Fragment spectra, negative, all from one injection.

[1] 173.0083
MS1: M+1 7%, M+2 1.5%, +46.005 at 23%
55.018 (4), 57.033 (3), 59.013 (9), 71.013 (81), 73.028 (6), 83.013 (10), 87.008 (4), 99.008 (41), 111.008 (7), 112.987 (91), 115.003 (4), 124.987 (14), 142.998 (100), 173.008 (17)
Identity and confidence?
C6H6O6, seen as [M-H]-. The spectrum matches Dehydroascorbic acid, O=C1OC(C(O)CO)C(=O)C1=O (MSI level 2). Belongs to Lactones. Observed at 5.4 min. Collision energy 30.
Peak formulas, by exact mass: 173.008: C6H5O6- (precursor); 142.998: C5H3O5- (CH2O lost); 115.003: C4H3O4- (C2H2O2 lost); 112.987: C4HO4- (*C1OC(=O)C(=O)C1=O); 111.008: C5H3O3- (CH2O3 lost); 99.008: C4H3O3- (C2H2O3 lost); 87.008: C3H3O3- (C3H2O3 lost); 83.013: C4H3O2- (C2H2O4 lost); 73.028: C3H5O2- (C3O4 lost); 71.013: C3H3O2-; 59.013: C2H3O2- acetate or sugar cross-ring ion; 57.033: C3H5O-; 55.018: C3H3O-

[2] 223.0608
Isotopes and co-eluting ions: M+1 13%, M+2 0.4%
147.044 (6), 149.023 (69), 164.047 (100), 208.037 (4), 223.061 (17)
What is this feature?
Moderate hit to Sinapic acid, COc1cc(C=CC(=O)O)cc(OC)c1O; C11H12O5 as [M-H]-. The formula is firmer than the structure. Compound class: Cinnamic acids and derivatives. Observed at 5.6 min. Collision energy 30.
Peak formulas, by exact mass: 223.061: C11H11O5- (precursor); 149.023: C8H5O3- (C3H6O2 lost)

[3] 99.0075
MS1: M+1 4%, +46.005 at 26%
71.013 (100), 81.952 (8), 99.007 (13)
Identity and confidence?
Ion formula C4H3O3-; adduct and structure open. Estimated probability 0.91. Observed at 5.5 min. Collision energy 30.
Peak formulas, by exact mass: 99.007: C4H3O3- (precursor); 71.013: C3H3O2- (CO lost)

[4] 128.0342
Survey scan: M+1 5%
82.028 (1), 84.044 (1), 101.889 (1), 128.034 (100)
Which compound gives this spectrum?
Ion formula C5H6NO3-; adduct and structure open. Estimated probability 0.92. Observed at 5.5 min. Collision energy 30.
Peak formulas, by exact mass: 128.034: C5H6NO3- (precursor); 84.044: C4H6NO- (CO2 lost); 82.028: C4H4NO- (CH2O2 lost)

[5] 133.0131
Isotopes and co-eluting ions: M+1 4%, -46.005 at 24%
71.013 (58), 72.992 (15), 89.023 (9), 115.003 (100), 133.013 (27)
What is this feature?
Ion formula C4H5O5-; adduct and structure open. Estimated probability 0.92. Observed at 5.4 min. Collision energy 30.
Peak formulas, by exact mass: 133.013: C4H5O5- (precursor); 115.003: C4H3O4- (H2O lost); 89.023: C3H5O3- (CO2 lost); 72.992: C2HO3- (C2H4O2 lost); 71.013: C3H3O2- (CH2O3 lost)

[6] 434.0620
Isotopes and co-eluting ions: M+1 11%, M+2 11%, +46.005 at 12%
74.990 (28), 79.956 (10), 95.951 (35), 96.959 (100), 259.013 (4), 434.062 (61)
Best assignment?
Level 3: related to the [M-H]- ion of 3-Methylthio-n-propyl glucosinolate, CSCCCC(=NOS(=O)(=O)O)SC1OC(CO)C(O)C(O)C1O, with +C2H4 (+28.0313 Da). So [M-H]- of C13H25NO9S3. Observed at 5.6 min. Collision energy 30.
Peak formulas, by exact mass: 434.062: C13H24NO9S3- (precursor); 259.013: C7H15O4S3-; 96.959: HO4S-; 74.990: C2H3OS-

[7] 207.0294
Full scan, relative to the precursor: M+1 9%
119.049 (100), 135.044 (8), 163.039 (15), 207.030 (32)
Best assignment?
Ion C10H7O5-, likely [M-H]- of C10H8O5; structure open. Estimated probability 0.99. Observed at 5.5 min. Collision energy 30.
Peak formulas, by exact mass: 207.030: C10H7O5- (precursor); 163.039: C9H7O3- (CO2 lost); 135.044: C8H7O2- (C2O3 lost); 119.049: C8H7O- (C2O4 lost)

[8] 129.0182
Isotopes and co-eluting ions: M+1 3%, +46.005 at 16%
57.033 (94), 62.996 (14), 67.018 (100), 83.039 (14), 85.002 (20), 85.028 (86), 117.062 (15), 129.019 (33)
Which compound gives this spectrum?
Ion formula C5H5O4-; adduct and structure open. Estimated probability 1.00. Observed at 5.5 min. Collision energy 30.
Peak formulas, by exact mass: 129.019: C5H5O4- (precursor); 85.028: C4H5O2- (CO2 lost); 67.018: C4H3O- (CH2O3 lost); 57.033: C3H5O- (C2O3 lost)

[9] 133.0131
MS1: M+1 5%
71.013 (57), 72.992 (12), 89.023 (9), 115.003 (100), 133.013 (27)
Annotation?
Putatively Malic acid (C4H6O5, [M-H]-): O=C(O)CC(O)C(=O)O. Compound class: Organic acids and derivatives > Hydroxy acids and derivatives. Observed at 5.5 min. Collision energy 30.
Peak formulas, by exact mass: 133.013: C4H5O5- (precursor); 115.003: C4H3O4- (H2O lost); 89.023: C3H5O3- (CO2 lost); 72.992: C2HO3- (C2H4O2 lost); 71.013: C3H3O2- (CH2O3 lost)

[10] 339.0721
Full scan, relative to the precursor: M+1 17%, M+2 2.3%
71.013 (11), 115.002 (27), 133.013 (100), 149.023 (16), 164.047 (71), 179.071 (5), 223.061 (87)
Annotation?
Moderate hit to Sinapoyl malate, COc1cc(C=CC(=O)OC(CC(=O)O)C(=O)O)cc(OC)c1O; C15H16O9 as [M-H]-. The formula is firmer than the structure. Class: Cinnamic acids and derivatives. Observed at 5.6 min. Collision energy 30.
Peak formulas, by exact mass: 223.061: C11H11O5-; 179.071: C10H11O3-; 149.023: C8H5O3-; 133.013: C4H5O5-; 115.002: C4H3O4-; 71.013: C3H3O2-

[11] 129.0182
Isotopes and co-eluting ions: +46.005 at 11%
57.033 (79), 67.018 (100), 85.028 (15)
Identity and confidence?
Ion formula C5H5O4-; adduct and structure open. Estimated probability 1.00. Observed at 5.5 min. Collision energy 30.
Peak formulas, by exact mass: 85.028: C4H5O2- (CO2 lost); 67.018: C4H3O- (CH2O3 lost); 57.033: C3H5O- (C2O3 lost)

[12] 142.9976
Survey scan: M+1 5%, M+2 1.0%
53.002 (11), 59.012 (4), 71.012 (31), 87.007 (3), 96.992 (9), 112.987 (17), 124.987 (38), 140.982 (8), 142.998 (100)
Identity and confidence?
Ion formula C5H3O5-; adduct and structure open. Estimated probability 0.91. Observed at 5.4 min. Collision energy 30.
Peak formulas, by exact mass: 142.998: C5H3O5- (precursor); 112.987: C4HO4- (CH2O lost); 96.992: C4HO3- (CH2O2 lost); 87.007: C3H3O3- (C2O2 lost); 71.012: C3H3O2- (C2O3 lost); 59.012: C2H3O2- (C3O3 lost); 53.002: C3HO- (C2H2O4 lost)

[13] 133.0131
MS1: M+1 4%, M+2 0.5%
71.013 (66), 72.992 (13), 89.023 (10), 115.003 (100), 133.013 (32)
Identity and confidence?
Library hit: Malic acid; C4H6O5; [M-H]-; O=C(O)CC(O)C(=O)O. Isomers are not excluded. Compound class: Organic acids and derivatives / Hydroxy acids and derivatives. Co-elutes with scan 10, which gives this ion as a fragment: possibly formed in the source. Observed at 5.6 min. Collision energy 30.
Peak formulas, by exact mass: 133.013: C4H5O5- (precursor); 115.003: C4H3O4- (H2O lost); 89.023: C3H5O3- (CO2 lost); 72.992: C2HO3- (C2H4O2 lost); 71.013: C3H3O2- (CH2O3 lost)

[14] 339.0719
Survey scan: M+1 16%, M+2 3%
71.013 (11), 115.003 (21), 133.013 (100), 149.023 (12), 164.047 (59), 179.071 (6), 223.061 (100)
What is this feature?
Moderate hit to Sinapoyl malate, O=C(O)CC(OC(=O)C=Cc1cc(OC)c(O)c(OC)c1)C(=O)O; C15H16O9 as [M-H]-. The formula is firmer than the structure. Compound class: Phenylpropanoids and polyketides / Cinnamic acids and derivatives. Observed at 5.4 min. Collision energy 30.
Peak formulas, by exact mass: 223.061: C11H11O5-; 179.071: C10H11O3-; 149.023: C8H5O3-; 133.013: C4H5O5-; 115.003: C4H3O4-; 71.013: C3H3O2-

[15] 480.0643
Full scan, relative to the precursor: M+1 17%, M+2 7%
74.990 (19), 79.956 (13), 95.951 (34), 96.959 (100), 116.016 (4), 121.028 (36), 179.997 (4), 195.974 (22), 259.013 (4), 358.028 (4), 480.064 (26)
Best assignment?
Glucomalcomiin, C17H23NO11S2, [M-H]-, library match (level 2). SMILES O=C(OCCCC(=NOS(=O)(=O)O)SC1OC(CO)C(O)C(O)C1O)c1ccccc1. Belongs to Organooxygen compounds. Observed at 5.4 min. Collision energy 30.
Peak formulas, by exact mass: 480.064: C17H22NO11S2- (precursor); 195.974: C4H6NO4S2-; 179.997: C4H6NO5S-; 121.028: C7H5O2- (*OC(=O)c1ccccc1); 116.016: C4H6NOS-; 96.959: HO4S- hydrogen sulfate; 74.990: C2H3OS-

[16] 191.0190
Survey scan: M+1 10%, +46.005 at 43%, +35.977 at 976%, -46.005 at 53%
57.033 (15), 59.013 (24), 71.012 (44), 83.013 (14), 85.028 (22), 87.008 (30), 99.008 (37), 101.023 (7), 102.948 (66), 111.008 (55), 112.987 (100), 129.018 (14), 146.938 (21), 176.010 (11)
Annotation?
Ion formula C6H7O7-; adduct and structure open. Estimated probability 1.00. Observed at 5.4 min. Collision energy 30.
Peak formulas, by exact mass: 129.018: C5H5O4- (CH2O3 lost); 112.987: C4HO4- (C2H6O3 lost); 111.008: C5H3O3- (CH4O4 lost); 101.023: C4H5O3- (C2H2O4 lost); 99.008: C4H3O3- (C2H4O4 lost); 87.008: C3H3O3-; 85.028: C4H5O2-; 83.013: C4H3O2-; 71.012: C3H3O2-; 59.013: C2H3O2-; 57.033: C3H5O-

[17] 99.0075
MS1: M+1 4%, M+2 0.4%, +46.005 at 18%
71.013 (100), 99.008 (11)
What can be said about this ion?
Ion formula C4H3O3-; adduct and structure open. Estimated probability 1.00. Observed at 5.4 min. Collision energy 30.
Peak formulas, by exact mass: 99.008: C4H3O3- (precursor); 71.013: C3H3O2- (CO lost)

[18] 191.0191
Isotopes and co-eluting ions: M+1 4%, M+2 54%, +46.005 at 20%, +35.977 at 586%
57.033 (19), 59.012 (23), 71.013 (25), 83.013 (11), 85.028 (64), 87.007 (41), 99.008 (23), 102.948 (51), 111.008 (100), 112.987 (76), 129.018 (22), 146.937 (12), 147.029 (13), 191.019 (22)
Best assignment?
Ion formula C6H7O7-; adduct and structure open. Estimated probability 0.96. Observed at 5.6 min. Collision energy 30.
Peak formulas, by exact mass: 191.019: C6H7O7- (precursor); 147.029: C5H7O5- (CO2 lost); 129.018: C5H5O4- (CH2O3 lost); 112.987: C4HO4- (C2H6O3 lost); 111.008: C5H3O3- (CH4O4 lost); 99.008: C4H3O3- (C2H4O4 lost); 87.007: C3H3O3-; 85.028: C4H5O2-; 83.013: C4H3O2-; 71.013: C3H3O2-; 59.012: C2H3O2-; 57.033: C3H5O-

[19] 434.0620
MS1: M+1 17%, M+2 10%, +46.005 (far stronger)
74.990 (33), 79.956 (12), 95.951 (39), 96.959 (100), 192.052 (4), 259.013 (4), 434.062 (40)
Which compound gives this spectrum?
Ion formula C13H24NO9S3-; adduct and structure open. Class: Organooxygen compounds. Estimated probability 0.99. Observed at 5.5 min. Collision energy 30.
Peak formulas, by exact mass: 434.062: C13H24NO9S3- (precursor); 259.013: C7H15O4S3-; 96.959: HO4S-; 74.990: C2H3OS-

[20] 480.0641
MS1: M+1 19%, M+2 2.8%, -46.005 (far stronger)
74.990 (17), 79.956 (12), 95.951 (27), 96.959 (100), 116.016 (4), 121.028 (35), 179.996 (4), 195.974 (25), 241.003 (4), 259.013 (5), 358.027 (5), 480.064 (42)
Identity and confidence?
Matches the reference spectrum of Glucomalcomiin. Formula C17H23NO11S2, ion [M-H]-, structure O=C(OCCCC(=NOS(=O)(=O)O)SC1OC(CO)C(O)C(O)C1O)c1ccccc1. Class: Organic oxygen compounds / Organooxygen compounds. Observed at 5.5 min. Collision energy 30.
Peak formulas, by exact mass: 480.064: C17H22NO11S2- (precursor); 195.974: C4H6NO4S2-; 179.996: C4H6NO5S-; 121.028: C7H5O2- (*OC(=O)c1ccccc1); 116.016: C4H6NOS-; 96.959: HO4S- hydrogen sulfate; 74.990: C2H3OS-

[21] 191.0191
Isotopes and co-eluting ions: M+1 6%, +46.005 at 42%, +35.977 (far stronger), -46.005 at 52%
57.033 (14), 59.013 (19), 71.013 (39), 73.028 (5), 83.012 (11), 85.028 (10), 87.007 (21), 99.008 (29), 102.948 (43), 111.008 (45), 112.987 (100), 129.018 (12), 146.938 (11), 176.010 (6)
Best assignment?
Ion formula C6H7O7-; adduct and structure open. Estimated probability 1.00. Observed at 5.4 min. Collision energy 30.
Peak formulas, by exact mass: 129.018: C5H5O4- (CH2O3 lost); 112.987: C4HO4- (C2H6O3 lost); 111.008: C5H3O3- (CH4O4 lost); 99.008: C4H3O3- (C2H4O4 lost); 87.007: C3H3O3-; 85.028: C4H5O2-; 83.012: C4H3O2-; 73.028: C3H5O2-; 71.013: C3H3O2-; 59.013: C2H3O2-; 57.033: C3H5O-

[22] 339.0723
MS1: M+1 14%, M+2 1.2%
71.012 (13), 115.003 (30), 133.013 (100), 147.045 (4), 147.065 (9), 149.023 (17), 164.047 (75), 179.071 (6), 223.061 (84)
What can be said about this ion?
[M-H]- of C15H16O9. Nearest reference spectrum Sinapoyl malate, COc1cc(C=CC(=O)OC(CC(=O)O)C(=O)O)cc(OC)c1O; the fit is partial, so an isomer is as likely. (Phenylpropanoids and polyketides / Cinnamic acids and derivatives). Observed at 5.4 min. Collision energy 30.
Peak formulas, by exact mass: 223.061: C11H11O5-; 179.071: C10H11O3-; 149.023: C8H5O3-; 147.045: C9H7O2-; 133.013: C4H5O5-; 115.003: C4H3O4-; 71.012: C3H3O2-

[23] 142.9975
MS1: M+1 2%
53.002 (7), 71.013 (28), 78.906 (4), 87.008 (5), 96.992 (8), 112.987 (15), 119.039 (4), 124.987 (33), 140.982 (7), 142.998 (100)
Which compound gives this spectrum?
Ion formula C5H3O5-; adduct and structure open. Estimated probability 1.00. Observed at 5.5 min. Collision energy 30.
Peak formulas, by exact mass: 142.998: C5H3O5- (precursor); 112.987: C4HO4- (CH2O lost); 96.992: C4HO3- (CH2O2 lost); 87.008: C3H3O3- (C2O2 lost); 71.013: C3H3O2- (C2O3 lost); 53.002: C3HO- (C2H2O4 lost)

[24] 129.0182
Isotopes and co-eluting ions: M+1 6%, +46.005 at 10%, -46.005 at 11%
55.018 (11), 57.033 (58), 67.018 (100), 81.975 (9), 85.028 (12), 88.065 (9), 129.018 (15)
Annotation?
Ion formula C5H5O4-; adduct and structure open. Estimated probability 1.00. Observed at 5.4 min. Collision energy 30.
Peak formulas, by exact mass: 129.018: C5H5O4- (precursor); 85.028: C4H5O2- (CO2 lost); 67.018: C4H3O- (CH2O3 lost); 57.033: C3H5O- (C2O3 lost); 55.018: C3H3O- (C2H2O3 lost)

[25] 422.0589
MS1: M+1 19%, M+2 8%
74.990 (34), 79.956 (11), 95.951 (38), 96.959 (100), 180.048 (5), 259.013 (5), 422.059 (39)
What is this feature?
C15H21NO9S2, [M-H]-: Gluconasturtiin or an isomer (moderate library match). O=S(=O)(O)ON=C(CCc1ccccc1)SC1OC(CO)C(O)C(O)C1O. Belongs to Organooxygen compounds. Observed at 5.5 min. Collision energy 30.
Peak formulas, by exact mass: 422.059: C15H20NO9S2- (precursor); 96.959: HO4S-

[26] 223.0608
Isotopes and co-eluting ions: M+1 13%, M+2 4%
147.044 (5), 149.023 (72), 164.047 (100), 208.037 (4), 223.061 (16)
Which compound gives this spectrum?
Formula C11H12O5, ion [M-H]-. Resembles Sinapic acid (COc1cc(C=CC(=O)O)cc(OC)c1O) but not peak for peak; possibly an isomer. Class: Phenylpropanoids and polyketides > Cinnamic acids and derivatives. Co-elutes with scan 22, which gives this ion as a fragment: possibly formed in the source. Observed at 5.4 min. Collision energy 30.
Peak formulas, by exact mass: 223.061: C11H11O5- (precursor); 149.023: C8H5O3- (C3H6O2 lost)

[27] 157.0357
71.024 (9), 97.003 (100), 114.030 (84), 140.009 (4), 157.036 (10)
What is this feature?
Allantoin, NC(=O)NC1N=C(O)N=C1O; C4H6N4O3, [M-H]-. No standard was run. Class: Azoles. Estimated probability 0.96. Observed at 5.5 min. Collision energy 30.
Peak formulas, by exact mass: 157.036: C4H5N4O3- (precursor); 114.030: C3H4N3O2- (HNCO lost); 97.003: C3HN2O2- (CH4N2O lost); 71.024: C2H3N2O- (C2H2N2O2 lost)
Chance of each structure for C4H6N4O3 [M-H]-: Allantoin, NC(=O)NC1N=C(O)N=C1O 96%; other 4%

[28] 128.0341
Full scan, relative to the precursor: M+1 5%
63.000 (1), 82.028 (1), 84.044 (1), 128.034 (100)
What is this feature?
Ion formula C5H6NO3-; adduct and structure open. Estimated probability 0.92. Observed at 5.5 min. Collision energy 30.
Peak formulas, by exact mass: 128.034: C5H6NO3- (precursor); 84.044: C4H6NO- (CO2 lost); 82.028: C4H4NO- (CH2O2 lost)

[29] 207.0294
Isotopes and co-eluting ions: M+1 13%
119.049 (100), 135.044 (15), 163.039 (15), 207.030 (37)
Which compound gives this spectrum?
Ion C10H7O5-, likely [M-H]- of C10H8O5; structure open. Estimated probability 0.99. Observed at 5.6 min. Collision energy 30.
Peak formulas, by exact mass: 207.030: C10H7O5- (precursor); 163.039: C9H7O3- (CO2 lost); 135.044: C8H7O2- (C2O3 lost); 119.049: C8H7O- (C2O4 lost)

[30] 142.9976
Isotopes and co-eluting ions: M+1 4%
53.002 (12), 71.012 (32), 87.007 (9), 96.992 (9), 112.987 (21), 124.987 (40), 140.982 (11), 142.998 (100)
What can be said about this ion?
Ion formula C5H3O5-; adduct and structure open. Estimated probability 0.91. Observed at 5.6 min. Collision energy 30.
Peak formulas, by exact mass: 142.998: C5H3O5- (precursor); 112.987: C4HO4- (CH2O lost); 96.992: C4HO3- (CH2O2 lost); 87.007: C3H3O3- (C2O2 lost); 71.012: C3H3O2- (C2O3 lost); 53.002: C3HO- (C2H2O4 lost)

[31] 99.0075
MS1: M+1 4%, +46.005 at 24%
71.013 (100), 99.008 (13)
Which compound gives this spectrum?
Ion formula C4H3O3-; adduct and structure open. Estimated probability 1.00. Observed at 5.6 min. Collision energy 30.
Peak formulas, by exact mass: 99.008: C4H3O3- (precursor); 71.013: C3H3O2- (CO lost)

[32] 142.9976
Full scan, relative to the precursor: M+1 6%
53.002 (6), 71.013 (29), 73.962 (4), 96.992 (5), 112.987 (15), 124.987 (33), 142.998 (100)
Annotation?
Ion formula C5H3O5-; adduct and structure open. Estimated probability 0.91. Observed at 5.5 min. Collision energy 30.
Peak formulas, by exact mass: 142.998: C5H3O5- (precursor); 112.987: C4HO4- (CH2O lost); 96.992: C4HO3- (CH2O2 lost); 71.013: C3H3O2- (C2O3 lost); 53.002: C3HO- (C2H2O4 lost)

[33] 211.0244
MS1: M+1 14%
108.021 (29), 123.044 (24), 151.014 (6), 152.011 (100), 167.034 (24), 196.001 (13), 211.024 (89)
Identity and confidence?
Ion C9H7O6-, likely [M-H]- of C9H8O6; structure open. Class: Benzene and substituted derivatives. Estimated probability 1.00. Observed at 5.6 min. Collision energy 30.
Peak formulas, by exact mass: 211.024: C9H7O6- (precursor); 167.034: C8H7O4- (CO2 lost); 123.044: C7H7O2- (C2O4 lost)
Chance of each structure for C9H8O6 [M-H]-: 5-Carboxyvanillic acid, COc1cc(C(=O)O)cc(C(=O)O)c1O 25%; other 75%

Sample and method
Organism: Arabidopsis thaliana
Mass spectrometer: Thermo Q Exactive HF hybrid Orbitrap
Preparation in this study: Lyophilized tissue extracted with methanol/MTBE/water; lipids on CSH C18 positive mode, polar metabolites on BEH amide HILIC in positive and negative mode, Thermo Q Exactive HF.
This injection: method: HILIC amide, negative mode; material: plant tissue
Dataset: Arabidopsis Nit1 knockout metabolomics
